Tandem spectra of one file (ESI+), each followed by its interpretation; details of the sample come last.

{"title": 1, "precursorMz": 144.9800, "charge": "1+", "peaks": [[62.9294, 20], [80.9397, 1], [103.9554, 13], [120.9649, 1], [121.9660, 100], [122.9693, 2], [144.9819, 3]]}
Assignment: Unknown. Retention time: 9.4 min.

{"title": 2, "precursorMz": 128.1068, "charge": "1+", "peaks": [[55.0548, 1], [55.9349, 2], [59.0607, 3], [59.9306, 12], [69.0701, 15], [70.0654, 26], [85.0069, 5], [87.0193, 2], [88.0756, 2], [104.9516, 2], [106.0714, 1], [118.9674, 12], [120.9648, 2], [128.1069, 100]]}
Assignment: The ion is C7H14NO+. Retention time: 8.6 min.
Possible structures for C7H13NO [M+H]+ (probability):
- 1-acetylpiperidine, CC(=O)N1CCCCC1, p=13%
- none of these, p=87%
Peak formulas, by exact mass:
- 128.1069 C7H14NO+ (precursor)
- 88.0756 C4H10NO+ loss of C3H4
- 70.0654 C4H8N+ loss of C3H6O
- 69.0701 C5H9+ loss of C2H5NO
- 55.0548 C4H7+ loss of C3H7NO

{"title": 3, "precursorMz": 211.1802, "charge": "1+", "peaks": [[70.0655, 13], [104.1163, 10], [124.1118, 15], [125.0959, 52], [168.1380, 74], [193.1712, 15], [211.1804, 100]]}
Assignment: The ion is C12H23N2O+. Retention time: 11.7 min.
Peak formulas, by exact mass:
- 211.1804 C12H23N2O+ (precursor)
- 168.1380 C10H18NO+ loss of C2H5N
- 125.0959 C8H13O+ loss of C4H10N2
- 124.1118 C8H14N+ loss of C4H9NO
- 70.0655 C4H8N+ loss of C8H15NO

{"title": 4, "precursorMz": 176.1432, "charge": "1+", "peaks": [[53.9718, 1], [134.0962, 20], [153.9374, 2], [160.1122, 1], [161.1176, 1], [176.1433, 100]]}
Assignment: The ion is C12H18N+. Retention time: 9.4 min.
Peak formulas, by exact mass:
- 176.1433 C12H18N+ (precursor)
- 160.1122 C11H14N+ loss of CH4
- 134.0962 C9H12N+ loss of C3H6

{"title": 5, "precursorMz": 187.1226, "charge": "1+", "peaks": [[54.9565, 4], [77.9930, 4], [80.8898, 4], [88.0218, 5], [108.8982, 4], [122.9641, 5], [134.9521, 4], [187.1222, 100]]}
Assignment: No annotation. Retention time: 11.3 min.

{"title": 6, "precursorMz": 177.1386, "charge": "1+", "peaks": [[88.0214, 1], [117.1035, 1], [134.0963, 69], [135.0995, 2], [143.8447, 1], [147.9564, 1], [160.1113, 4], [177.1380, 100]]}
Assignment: Ion C11H17N2+, likely [M+H]+ of C11H16N2; structure open. Retention time: 11.7 min.
Possible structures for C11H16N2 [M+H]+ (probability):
- 1-(3-Methylphenyl)piperazine, Cc1cccc(N2CCNCC2)c1, p=16%
- 1-(4-methylphenyl)piperazine, Cc1ccc(N2CCNCC2)cc1, p=6%
- none of these, p=78%
Peak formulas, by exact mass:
- 177.1380 C11H17N2+ (precursor)
- 160.1113 C11H14N+ loss of NH3
- 134.0963 C9H12N+ loss of C2H5N

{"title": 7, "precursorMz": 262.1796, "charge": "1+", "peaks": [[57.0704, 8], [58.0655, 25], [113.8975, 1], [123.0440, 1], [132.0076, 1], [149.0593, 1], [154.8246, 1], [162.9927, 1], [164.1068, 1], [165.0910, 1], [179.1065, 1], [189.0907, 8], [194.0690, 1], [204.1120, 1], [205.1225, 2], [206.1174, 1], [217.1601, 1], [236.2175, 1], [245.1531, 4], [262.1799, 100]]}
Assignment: The ion is C16H24NO2+. Retention time: 11.8 min.
Peak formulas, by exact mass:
- 262.1799 C16H24NO2+ (precursor)
- 245.1531 C16H21O2+ loss of NH3
- 206.1174 C12H16NO2+ loss of C4H8
- 205.1225 C13H17O2+ loss of C3H7N
- 189.0907 C12H13O2+ loss of C4H11N
- 179.1065 C11H15O2+ loss of C5H9N
- 164.1068 C10H14NO+ loss of C6H10O
- 123.0440 C7H7O2+ loss of C9H17N
- 58.0655 C3H8N+
- 57.0704 C4H9+

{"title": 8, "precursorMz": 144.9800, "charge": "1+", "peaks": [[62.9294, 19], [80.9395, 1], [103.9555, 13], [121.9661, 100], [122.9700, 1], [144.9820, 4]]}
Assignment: No annotation. Retention time: 8.4 min.

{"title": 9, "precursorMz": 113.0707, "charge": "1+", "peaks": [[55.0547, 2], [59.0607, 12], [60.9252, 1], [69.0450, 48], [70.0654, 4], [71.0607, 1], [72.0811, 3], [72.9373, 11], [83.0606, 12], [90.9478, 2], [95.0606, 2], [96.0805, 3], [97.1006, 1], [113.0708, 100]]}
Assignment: The ion is C5H9N2O+. Retention time: 11.8 min.
Peak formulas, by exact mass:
- 113.0708 C5H9N2O+ (precursor)
- 95.0606 C5H7N2+ loss of H2O
- 83.0606 C4H7N2+ loss of CH2O
- 70.0654 C4H8N+ loss of HNCO
- 69.0450 C3H5N2+ loss of C2H4O
- 59.0607 C2H7N2+ loss of C3H2O
- 55.0547 C4H7+ loss of CH2N2O

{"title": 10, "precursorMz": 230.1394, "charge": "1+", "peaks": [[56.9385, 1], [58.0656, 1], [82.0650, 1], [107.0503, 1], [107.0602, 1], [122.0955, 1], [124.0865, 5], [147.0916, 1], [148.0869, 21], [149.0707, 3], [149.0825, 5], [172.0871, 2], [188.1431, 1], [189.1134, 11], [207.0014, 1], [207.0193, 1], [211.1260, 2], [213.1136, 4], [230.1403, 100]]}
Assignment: The ion is C12H16N5+. Retention time: 11.8 min.
Peak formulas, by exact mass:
- 230.1403 C12H16N5+ (precursor)
- 213.1136 C12H13N4+ loss of NH3
- 189.1134 C10H13N4+ loss of C2H3N
- 172.0871 C10H10N3+ loss of C2H6N2
- 149.0825 C7H9N4+ loss of C5H7N
- 148.0869 C8H10N3+ loss of C4H6N2
- 147.0916 C9H11N2+ loss of C3H5N3
- 124.0865 C6H10N3+ loss of C6H6N2
- 82.0650 C5H8N+ loss of C7H8N4
- 58.0656 C3H8N+ loss of C9H8N4

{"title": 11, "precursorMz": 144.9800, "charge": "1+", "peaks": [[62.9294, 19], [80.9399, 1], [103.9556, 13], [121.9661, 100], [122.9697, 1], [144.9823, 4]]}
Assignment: No annotation. Retention time: 10.6 min.

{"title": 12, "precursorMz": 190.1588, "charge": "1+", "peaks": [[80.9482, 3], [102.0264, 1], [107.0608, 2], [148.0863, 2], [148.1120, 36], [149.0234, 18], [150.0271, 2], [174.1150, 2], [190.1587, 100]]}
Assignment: The ion is C13H20N+. Retention time: 9.0 min.
Possible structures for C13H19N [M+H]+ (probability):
- 3,3-dimethyl-6-propan-2-yl-1,2-dihydroindole, CC(C)c1ccc2c(c1)NCC2(C)C, p=4%
- 2-methyl-8-propan-2-yl-1,2,3,4-tetrahydroquinoline, CC1CCc2cccc(C(C)C)c2N1, p=4%
- 3,3-dimethyl-7-propan-2-yl-1,2-dihydroindole, CC(C)c1cccc2c1NCC2(C)C, p=4%
- none of these, p=88%
Peak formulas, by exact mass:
- 190.1587 C13H20N+ (precursor)
- 148.1120 C10H14N+ loss of C3H6

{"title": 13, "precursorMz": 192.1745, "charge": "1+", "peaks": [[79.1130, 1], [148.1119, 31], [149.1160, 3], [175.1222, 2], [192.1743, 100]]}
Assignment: The ion is C13H22N+. Retention time: 9.2 min.
Peak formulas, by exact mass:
- 192.1743 C13H22N+ (precursor)
- 148.1119 C10H14N+ loss of C3H8

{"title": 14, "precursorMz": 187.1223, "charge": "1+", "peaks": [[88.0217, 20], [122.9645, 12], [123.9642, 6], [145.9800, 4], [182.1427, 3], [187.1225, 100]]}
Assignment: No annotation. Retention time: 8.7 min.

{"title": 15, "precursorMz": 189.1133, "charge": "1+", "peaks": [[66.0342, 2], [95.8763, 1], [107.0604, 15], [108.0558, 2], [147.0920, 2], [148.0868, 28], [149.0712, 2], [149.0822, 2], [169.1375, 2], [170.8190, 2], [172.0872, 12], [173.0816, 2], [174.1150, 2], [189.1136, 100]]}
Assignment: The ion is C10H13N4+. May be an in-source fragment. Retention time: 11.9 min.
Peak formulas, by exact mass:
- 189.1136 C10H13N4+ (precursor)
- 173.0816 C9H9N4+ loss of CH4
- 172.0872 C10H10N3+ loss of NH3
- 149.0822 C7H9N4+ loss of C3H4
- 148.0868 C8H10N3+ loss of C2H3N
- 147.0920 C9H11N2+ loss of CH2N2
- 108.0558 C5H6N3+ loss of C5H7N
- 107.0604 C6H7N2+ loss of C4H6N2
- 66.0342 C4H4N+ loss of C6H9N3

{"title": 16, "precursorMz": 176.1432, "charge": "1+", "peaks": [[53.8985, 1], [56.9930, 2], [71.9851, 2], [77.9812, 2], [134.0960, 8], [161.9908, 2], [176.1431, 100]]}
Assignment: The ion is C12H18N+. Retention time: 11.1 min.
Peak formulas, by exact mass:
- 176.1431 C12H18N+ (precursor)
- 134.0960 C9H12N+ loss of C3H6

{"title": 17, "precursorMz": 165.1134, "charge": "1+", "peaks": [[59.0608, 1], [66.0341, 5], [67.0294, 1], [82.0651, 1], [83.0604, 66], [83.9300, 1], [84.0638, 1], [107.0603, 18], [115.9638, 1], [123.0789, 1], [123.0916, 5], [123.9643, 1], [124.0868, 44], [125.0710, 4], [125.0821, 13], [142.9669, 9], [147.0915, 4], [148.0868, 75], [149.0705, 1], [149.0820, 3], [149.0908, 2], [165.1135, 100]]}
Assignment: The ion is C8H13N4+. Retention time: 11.8 min.
Peak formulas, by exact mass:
- 165.1135 C8H13N4+ (precursor)
- 149.0820 C7H9N4+ loss of CH4
- 148.0868 C8H10N3+ loss of NH3
- 125.0821 C5H9N4+ loss of C3H4
- 124.0868 C6H10N3+ loss of C2H3N
- 123.0916 C7H11N2+ loss of CH2N2
- 107.0603 C6H7N2+ loss of C2H6N2
- 83.0604 C4H7N2+ loss of C4H6N2
- 66.0341 C4H4N+ loss of C4H9N3

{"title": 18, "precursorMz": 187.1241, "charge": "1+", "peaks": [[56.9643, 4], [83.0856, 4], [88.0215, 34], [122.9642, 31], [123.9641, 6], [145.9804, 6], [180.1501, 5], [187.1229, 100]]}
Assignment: No confident match or formula. Retention time: 8.6 min.

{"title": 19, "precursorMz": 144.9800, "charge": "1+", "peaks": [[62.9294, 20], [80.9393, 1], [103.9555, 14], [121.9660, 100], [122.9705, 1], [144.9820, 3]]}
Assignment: No confident match or formula. Retention time: 9.1 min.

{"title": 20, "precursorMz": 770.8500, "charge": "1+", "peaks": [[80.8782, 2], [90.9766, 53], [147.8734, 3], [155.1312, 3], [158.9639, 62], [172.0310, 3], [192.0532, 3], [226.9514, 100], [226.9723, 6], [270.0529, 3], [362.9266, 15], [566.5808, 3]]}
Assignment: Not annotated. Retention time: 11.8 min.

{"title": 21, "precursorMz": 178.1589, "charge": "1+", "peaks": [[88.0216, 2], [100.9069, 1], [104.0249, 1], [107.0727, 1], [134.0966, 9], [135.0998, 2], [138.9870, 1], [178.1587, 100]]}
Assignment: The ion is C12H20N+. Retention time: 9.5 min.
Peak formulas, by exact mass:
- 178.1587 C12H20N+ (precursor)
- 134.0966 C9H12N+ loss of C3H8
- 107.0727 C7H9N+•

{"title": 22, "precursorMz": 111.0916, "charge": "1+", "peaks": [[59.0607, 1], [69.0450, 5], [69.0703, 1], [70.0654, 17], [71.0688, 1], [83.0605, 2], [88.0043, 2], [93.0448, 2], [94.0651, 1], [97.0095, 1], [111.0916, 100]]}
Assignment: The ion is C6H11N2+. Retention time: 11.8 min.
Peak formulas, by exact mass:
- 111.0916 C6H11N2+ (precursor)
- 83.0605 C4H7N2+ loss of C2H4
- 70.0654 C4H8N+ loss of C2H3N
- 69.0450 C3H5N2+ loss of C3H6

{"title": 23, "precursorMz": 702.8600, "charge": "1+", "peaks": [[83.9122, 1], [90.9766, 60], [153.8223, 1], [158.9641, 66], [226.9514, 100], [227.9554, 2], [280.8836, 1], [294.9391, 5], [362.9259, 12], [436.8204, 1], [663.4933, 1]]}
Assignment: No confident match or formula. Retention time: 11.8 min.

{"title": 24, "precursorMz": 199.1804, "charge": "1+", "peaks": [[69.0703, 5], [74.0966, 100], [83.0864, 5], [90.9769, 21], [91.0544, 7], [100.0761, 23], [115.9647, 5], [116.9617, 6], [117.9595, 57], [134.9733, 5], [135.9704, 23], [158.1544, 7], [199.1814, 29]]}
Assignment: Ion C11H23N2O+, likely [M+H]+ of C11H22N2O; structure open. Retention time: 8.4 min.
Possible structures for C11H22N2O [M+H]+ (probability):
- 3-cyclohexyl-1,1-diethylurea, CCN(CC)C(=O)NC1CCCCC1, p=38%
- none of these, p=62%
Peak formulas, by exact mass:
- 199.1814 C11H23N2O+ (precursor)
- 158.1544 C9H20NO+ loss of C2H3N
- 100.0761 C5H10NO+ loss of C6H13N
- 91.0544 C7H7+ loss of C4H16N2O
- 83.0864 C6H11+ loss of C5H12N2O
- 74.0966 C4H12N+ loss of C7H11NO
- 69.0703 C5H9+ loss of C6H14N2O

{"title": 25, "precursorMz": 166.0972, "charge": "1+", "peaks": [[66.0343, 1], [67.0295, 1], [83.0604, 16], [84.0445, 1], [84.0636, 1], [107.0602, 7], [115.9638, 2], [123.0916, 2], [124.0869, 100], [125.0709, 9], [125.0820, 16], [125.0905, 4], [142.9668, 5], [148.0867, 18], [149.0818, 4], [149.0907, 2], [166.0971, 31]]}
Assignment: Ion C8H12N3O+, likely [M+H]+ of C8H11N3O; structure open. Retention time: 11.8 min.
Possible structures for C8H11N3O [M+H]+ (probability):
- N-(2,5-dimethylpyrimidin-4-yl)acetamide, CC(=O)Nc1nc(C)ncc1C (in silico), p=9%
- CC(=O)Nc1cnc(C)nc1C (in silico), p=4%
- CC(=O)Nc1nc(C)cnc1C (in silico), p=4%
- none of these, p=83%
Peak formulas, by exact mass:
- 166.0971 C8H12N3O+ (precursor)
- 148.0867 C8H10N3+ loss of H2O
- 125.0709 C6H9N2O+ loss of C2H3N
- 124.0869 C6H10N3+ loss of C2H2O
- 107.0602 C6H7N2+ loss of C2H5NO
- 83.0604 C4H7N2+ loss of C4H5NO

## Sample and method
Sample origin: Rattus
Instrument: Q Exactive
Preparation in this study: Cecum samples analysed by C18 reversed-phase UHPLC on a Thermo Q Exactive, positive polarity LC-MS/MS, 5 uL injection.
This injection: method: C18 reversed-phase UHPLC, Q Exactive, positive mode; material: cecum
Data set: SEED - Rat Cecum
